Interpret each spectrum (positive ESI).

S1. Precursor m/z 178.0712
132.066 999 C5H10NO3+ (loss of CH2O2)
86.060 730 C4H8NO+ (loss of C2H4O4)
172.952 265
136.931 252
58.066 197 C3H8N+
114.055 192 C5H8NO2+ (loss of CH2O2 + H2O)
178.071 164 precursor
154.942 92
68.050 72 C4H6N+
160.060 67 C6H10NO4+ (loss of H2O)
56.050 44 C3H6N+
119.050 41
88.039 41 C3H6NO2+ (loss of C3H6O3)
132.102 38
83.108 37
93.038 33
Assignment: C6H12NO5+; most likely C6H11NO5 as [M+H]+. No structure assigned. Class: Carboxylic acids and derivatives. Retention time: 1.4 min.
Chance of each structure for C6H11NO5 [M+H]+: 2-(carboxymethylamino)-3-hydroxybutanoic acid, CC(O)C(NCC(=O)O)C(=O)O 0.45 | CC(NC(CO)C(=O)O)C(=O)O (in silico) 0.04 | N-(2-hydroxyethyl)iminodiacetic acid, O=C(O)CN(CCO)CC(=O)O 0.03 | none of these 0.48

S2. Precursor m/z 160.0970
160.097 999 precursor
70.065 839 C4H8N+ (loss of C3H6O3)
114.055 561 C5H8NO2+ (loss of C2H6O)
114.092 511 C6H12NO+ (loss of CH2O2)
113.964 326
131.974 159
100.040 140 C4H6NO2+ (loss of C3H8O)
56.943 115
142.087 90 C7H12NO2+ (loss of H2O)
68.050 85 C4H6N+ (loss of C3H8O3)
142.050 80
72.937 71
90.948 64
72.045 47 C3H6NO+ (loss of C4H8O2)
72.081 40 C4H10N+ (loss of C3H4O3)
96.045 32
88.039 30
141.959 17
Assignment: C7H14NO3+; most likely C7H13NO3 as [M+H]+. No structure assigned. Retention time: 1.5 min.
Chance of each structure for C7H13NO3 [M+H]+: Medicanine, O=C(O)C1CCN1CCCO 0.42 | 1-(2-hydroxyethyl)pyrrolidine-2-carboxylic acid, O=C(O)C1CCCN1CCO 0.06 | 1-(1-hydroxyethyl)pyrrolidine-2-carboxylic acid, CC(O)N1CCCC1C(=O)O 0.05 | none of these 0.47

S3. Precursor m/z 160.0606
70.065 999 C4H8N+ (loss of C2H2O4)
114.092 613
114.055 520 C5H8NO2+ (loss of CH2O2)
113.964 281
131.974 163
100.039 154 C4H6NO2+ (loss of C2H4O2)
56.943 129
142.087 111
142.050 95 C6H8NO3+ (loss of H2O)
72.937 91
96.081 79
90.948 77
160.061 75 precursor
72.081 69 C4H10N+ (loss of C2O4)
68.050 45 C4H6N+ (loss of C2H4O4)
72.045 42 C3H6NO+ (loss of C3H4O3)
96.045 38
88.039 35
86.060 21
Assignment: Composition C6H10NO4+; not identified further. Retention time: 1.5 min.
Chance of each structure for C6H9NO4 [M+H]+: 2-(ethylideneamino)butanedioic acid, CC=NC(CC(=O)O)C(=O)O 0.07 | pyrrolidine-1,2-dicarboxylic acid, O=C(O)C1CCCN1C(=O)O 0.05 | 2-iminohexanedioic acid, N=C(CCCC(=O)O)C(=O)O 0.04 | none of these 0.84

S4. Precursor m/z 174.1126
128.071 999 C6H10NO2+ (loss of C2H6O)
174.113 984 precursor
58.066 413 C3H8N+
100.076 242 C5H10NO+ (loss of C3H6O2)
114.055 225 C5H8NO2+ (loss of C3H8O)
82.065 213 C5H8N+ (loss of C3H8O3)
128.107 134 C7H14NO+ (loss of CH2O2)
114.092 112 C6H12NO+ (loss of C2H4O2)
88.076 90 C4H10NO+ (loss of C4H6O2)
70.065 64 C4H8N+
55.055 57 C4H7+
156.102 57 C8H14NO2+ (loss of H2O)
86.060 57 C4H8NO+ (loss of C4H8O2)
72.081 55 C4H10N+
68.050 48 C4H6N+
96.081 26
116.071 25
71.049 23
60.045 23
84.081 21
56.050 20
84.044 20
Assignment: Composition C8H16NO3+; not identified further. Class: Carboxylic acids and derivatives. Retention time: 1.5 min.

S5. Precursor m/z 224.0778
178.073 999 C7H8N5O+ (loss of CH2O2)
224.078 701 precursor
153.041 210 C5H5N4O2+ (loss of C3H5NO)
135.030 194 C5H3N4O+ (loss of C3H7NO2)
141.959 57
159.969 56
200.972 53
156.983 45
Assignment: C8H10N5O3+; most likely C8H9N5O3 as [M+H]+. No structure assigned. Retention time: 4.6 min.
Chance of each structure for C8H9N5O3 [M+H]+: 2-[(6-oxo-1,7-dihydropurin-2-yl)amino]propanoic acid, CC(Nc1nc2nc[nH]c2c(=O)[nH]1)C(=O)O 0.46 | N2-Carboxyethyl-guanine, O=C(O)CCNc1nc2nc[nH]c2c(=O)[nH]1 0.19 | CC1(O)Nc2nc3nc[nH]c3c(=O)n2C1O 0.05 | 2-(2-amino-6-oxo-7H-purin-1-yl)propanoic acid, CC(C(=O)O)n1c(N)nc2nc[nH]c2c1=O 0.03 | none of these 0.27

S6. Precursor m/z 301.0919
301.092 999 precursor
181.050 982 C9H9O4+
235.061 792 C12H11O5+ (loss of CH6O3)
151.039 785 C8H7O3+
205.050 678 C11H9O4+ (loss of C2H8O4)
247.060 542 C13H11O5+ (loss of 3 H2O)
139.039 458 C7H7O3+
283.081 386 C13H15O7+ (loss of H2O)
135.044 318 C8H7O2+
265.071 289 C13H13O6+ (loss of 2 H2O)
85.029 237 C4H5O2+
163.039 208 C9H7O3+
55.018 103 C3H3O+
149.060 87 C9H9O2+
217.049 81 C12H9O4+ (loss of CH8O4)
123.044 79 C7H7O2+
107.049 79 C7H7O+
177.056 71 C10H9O3+
97.028 56 C5H5O2+
67.964 53
Assignment: Composition C13H17O8+; not identified further. Retention time: 6.0 min.

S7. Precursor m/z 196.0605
136.039 999 C7H6NO2+ (loss of C2H4O2)
154.050 908 C7H8NO3+ (loss of C2H2O)
178.050 319 C9H8NO3+ (loss of H2O)
196.061 290 precursor
110.060 236 C6H8NO+ (loss of C3H2O3)
113.964 200
131.974 163
111.044 96 C6H7O2+ (loss of C3H3NO2)
72.937 90
126.055 80 C6H8NO2+ (loss of C3H2O2)
139.069 74
90.948 74
92.050 74 C6H6N+
172.952 62
80.049 51 C5H6N+
108.044 37
65.039 36
149.962 24
143.974 22
138.066 21
Assignment: C9H10NO4+; most likely C9H9NO4 as [M+H]+. No structure assigned. Class: Benzene and substituted derivatives. Retention time: 6.5 min.
Chance of each structure for C9H9NO4 [M+H]+: 3-Acetamido-4-hydroxybenzoic acid, CC(=O)Nc1cc(C(=O)O)ccc1O 0.33 | 4-acetamido-3-hydroxybenzoic acid, CC(=O)Nc1ccc(C(=O)O)cc1O 0.04 | none of these 0.63

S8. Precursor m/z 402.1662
402.166 999 precursor
70.065 279 C4H8N+
191.071 105 C11H11O3+
83.061 92 C4H7N2+
151.039 54 C8H7O3+
123.044 52 C7H7O2+
112.087 50 C5H10N3+
163.075 23 C10H11O2+
250.119 17 C12H16N3O3+
60.056 16
95.061 14 C5H7N2+
190.086 13 C11H12NO2+
147.045 12 C9H7O2+
173.060 12 C11H9O2+
145.065 12 C10H9O+
57.034 9
Assignment: C20H24N3O6+ fits the precursor and fragments; [M+H]+ of C20H23N3O6. Structure not assigned. Retention time: 9.5 min.

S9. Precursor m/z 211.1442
211.145 999 precursor
70.065 250 C4H8N+
86.096 245 C5H12N+
98.060 101 C5H8NO+
189.237 65
125.162 54
Assignment: C11H19N2O2+; most likely C11H18N2O2 as [M+H]+. No structure assigned. Class: Carboxylic acids and derivatives. Retention time: 10.6 min.
Chance of each structure for C11H18N2O2 [M+H]+: Cyclo(proline-leucine), CC(C)CC1NC(=O)C2CCCN2C1=O 0.32 | CCCCC1NC(=O)C2CCCN2C1=O 0.03 | none of these 0.65

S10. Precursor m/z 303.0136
303.014 999 precursor
153.018 164
257.008 131
201.018 107
229.049 103
137.024 100
229.013 80
247.024 66 C12H7O6+ (loss of C2O2)
201.055 64
123.044 64
275.019 58 C13H7O7+ (loss of CO)
173.023 30
257.046 29
244.997 28
263.008 24
165.018 24
274.078 20
191.034 20
285.004 18
68.997 18
273.074 14
135.044 13
Assignment: C14H6O8, [M+H]+: Ellagic acid or an isomer (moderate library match). O=c1oc2c(O)c(O)cc3c(=O)oc4c(O)c(O)cc1c4c23. Belongs to Phenylpropanoids and polyketides / Tannins. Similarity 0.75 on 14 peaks. Retention time: 12.3 min.

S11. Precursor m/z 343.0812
343.081 999 precursor
191.034 597 C10H7O4+
123.044 101 C7H7O2+
135.044 100 C8H7O2+
147.044 82 C9H7O2+
163.039 77 C9H7O3+
119.049 30 C8H7O+
192.041 28
79.054 27 C6H7+
137.024 27 C7H5O3+
203.033 24
271.260 22
166.955 22
158.802 20
202.771 20
182.212 19
Assignment: C18H15O7+; most likely C18H14O7 as [M+H]+. No structure assigned. Class: Flavonoids. Retention time: 14.4 min.
Chance of each structure for C18H14O7 [M+H]+: O=c1ccc2c(O)cc3c(c2o1)CC(O)C(c1ccc(O)c(O)c1)O3 0.14 | Phyllocoumarin, O=c1ccc2c3c(c(O)cc2o1)CC(O)C(c1ccc(O)c(O)c1)O3 0.10 | none of these 0.76

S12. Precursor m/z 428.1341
428.134 999 precursor
203.034 491 C11H7O4+
276.086 230
175.039 126 C10H7O3+
288.087 106 C15H14NO5+
147.044 87 C9H7O2+
123.044 78 C7H7O2+
215.033 40
410.121 27
119.049 21 C8H7O+
206.081 21 C11H12NO3+
77.939 18
Assignment: Composition C22H22NO8+; not identified further. Retention time: 15.3 min.

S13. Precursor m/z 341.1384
323.128 999 C20H19O4+ (loss of H2O)
137.060 807 C8H9O2+
341.138 735 precursor
270.088 447 C16H14O4+•
291.102 435 C19H15O3+ (loss of CH6O2)
271.097 428 C16H15O4+ (loss of C4H6O)
227.070 313 C14H11O3+
187.076 310 C12H11O2+
248.083 190 C17H12O2+•
311.128 190 C19H19O4+ (loss of CH2O)
217.087 179 C13H13O3+
255.065 158 C15H11O4+ (loss of C5H10O)
240.078 88
231.080 82 C17H11O+
203.086 68 C16H11+
279.101 68 C18H15O3+ (loss of C2H6O2)
129.070 67 C10H9+
211.075 65 C14H11O2+
175.076 61 C11H11O2+
165.056 56 C9H9O3+
283.098 49
239.071 49 C15H11O3+
Assignment: Composition C20H21O5+; not identified further. Class: Furanoid lignans. Retention time: 16.0 min.

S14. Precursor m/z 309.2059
131.086 999 C10H11+
291.196 827 C18H27O3+ (loss of H2O)
161.096 759 C11H13O+
119.086 364 C9H11+
91.055 253 C7H7+
273.185 250 C18H25O2+ (loss of 2 H2O)
105.070 227 C8H9+
143.086 182 C11H11+
81.070 177 C6H9+
189.112 116 C9H17O4+
67.054 112 C5H7+
57.034 110 C3H5O+
79.054 61 C6H7+
93.070 55 C7H9+
133.101 52 C10H13+
55.055 51 C4H7+
128.062 47
55.018 44 C3H3O+
125.096 43 C8H13O+
247.148 43
147.081 43 C10H11O+
117.070 37
Assignment: Composition C18H29O4+; not identified further. Retention time: 16.8 min.

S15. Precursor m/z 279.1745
279.176 999 precursor
133.101 118 C10H13+
221.133 113 C17H17+ (loss of C3H6O)
149.023 105
206.109 100 C16H14+•
131.086 78 C10H11+
61.907 59
Assignment: Composition C20H23O+; not identified further. Possibly formed in the source. Retention time: 18.8 min.

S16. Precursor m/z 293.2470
293.248 999 precursor
81.070 692 C6H9+
67.055 614 C5H7+
95.086 580 C7H11+
109.101 512 C8H13+
123.117 289 C9H15+
261.222 214 C18H29O+ (loss of CH4O)
137.133 177 C10H17+
79.054 160 C6H7+
243.211 90 C18H27+ (loss of CH6O2)
93.070 84 C7H9+
55.055 65 C4H7+
135.117 58 C10H15+
121.101 54 C9H13+
177.877 50
165.127 50 C11H17O+
151.148 45 C11H19+
251.064 45
149.133 45 C11H17+
251.874 42
62.916 42
91.127 41
Assignment: Composition C19H33O2+; not identified further. Class: Fatty Acyls. Retention time: 20.9 min.

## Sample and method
Organism or sample type: Camellia sinensis
Mass spectrometer: Thermo Q-Exactive Focus
Study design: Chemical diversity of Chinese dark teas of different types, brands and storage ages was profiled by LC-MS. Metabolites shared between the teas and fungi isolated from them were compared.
Treatment: Pu-erh tea
Time: 1 years storage
Material: dark tea leaves
Factory: China Tea (Yunnan) Tea Industry Co. Ltd Menghai Factory
Data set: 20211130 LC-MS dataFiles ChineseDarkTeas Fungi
Tags: Chinese dark teas, fungi
